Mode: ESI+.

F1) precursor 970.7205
264.2684   101 <C18H34N+>
610.5977   120
628.6078   727 <C42H78NO2+>
646.6185   130 <C42H80NO3+>
790.6490   58
952.7143   1000 <C54H98NO12+ loss of H2O>
970.7225   988 <C54H100NO13+ (precursor)>
Best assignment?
C54H100NO13+; most likely C54H99NO13 as [M+H]+. No structure assigned. Confidence 0.99. Observed at 7.3 min.

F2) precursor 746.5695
184.0730   134 <C5H15NO4P+>
605.5503   1000 <C39H73O4+>
Best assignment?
Composition C41H81NO8P+; not identified further. Confidence 0.97. Observed at 7.4 min.

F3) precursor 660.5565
263.2362   50 <C18H31O+>
269.2264   57 <C20H29+>
287.2360   72 <C20H31O+>
289.2521   59 <C20H33O+>
313.2652   72
337.2694   372
339.2927   214 <C24H37N+•>
361.2702   98
363.2912   96 <C23H39O3+>
387.2955   69
625.5170   1000 <C41H69O4+ loss of H2O + NH3>
643.5363   577
660.5593   836 <C41H74NO5+ (precursor)>
What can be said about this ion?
Composition C41H74NO5+; not identified further. Confidence 1.00. Observed at 7.5 min.

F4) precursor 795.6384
612.5695   112
736.5590   244 <C41H80NNaO6P+ loss of C3H9N>
795.6334   1000 <C44H89N2NaO6P+ (precursor)>
Identity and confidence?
C44H89N2NaO6P+; most likely C44H89N2O6P as [M+Na]+. No structure assigned. Confidence 0.95. Observed at 7.4 min.

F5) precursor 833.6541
650.5822   157
774.5782   229 <C44H82NNaO6P+ loss of C3H9N>
833.6508   1000 <C47H91N2NaO6P+ (precursor)>
What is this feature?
Lipid SM 42:3;O2 (C47H91N2O6P, [M+Na]+); chains and positions are not fixed. Confidence 0.97. Observed at 7.2 min.

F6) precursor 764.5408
579.5385   1000 <C37H71O4+>
764.5377   393 <C40H79NO10P+ (precursor)>
Annotation?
[M+H]+ of PS 34:0, C40H78NO10P (rule-based lipid annotation). Sum composition; the individual chains are not resolved. Observed at 7.3 min.

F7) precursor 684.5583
227.1695   41
293.2260   71 <C22H29+>
311.2348   103
337.2703   59
339.2875   847 <C21H39O3+>
385.2642   49
385.2788   92
575.4851   35 <C40H63O2+>
649.5165   635 <C43H69O4+ loss of H2O + NH3>
667.5295   326 <C43H71O5+ loss of NH3>
684.5588   1000 <C43H74NO5+ (precursor)>
Which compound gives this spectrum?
C43H74NO5+; most likely C43H70O5 as [M+NH4]+. No structure assigned. Confidence 0.96. Observed at 7.5 min.

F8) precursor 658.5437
203.1794   60 <C15H23+>
269.2298   105
287.2379   163 <C20H31O+>
337.2736   974 <C21H37O3+>
339.2872   97
361.2753   215 <C23H37O3+>
623.5047   467 <C41H67O4+ loss of H2O + NH3>
641.5159   477 <C41H69O5+ loss of NH3>
658.5431   1000 <C41H72NO5+ (precursor)>
Identity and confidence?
Level 3: DG 18:2_20:4 | C41H68O5 | [M+NH4]+. Observed at 7.2 min.

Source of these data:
Method: positive ion mode
Run type: pooled QC
Dataset: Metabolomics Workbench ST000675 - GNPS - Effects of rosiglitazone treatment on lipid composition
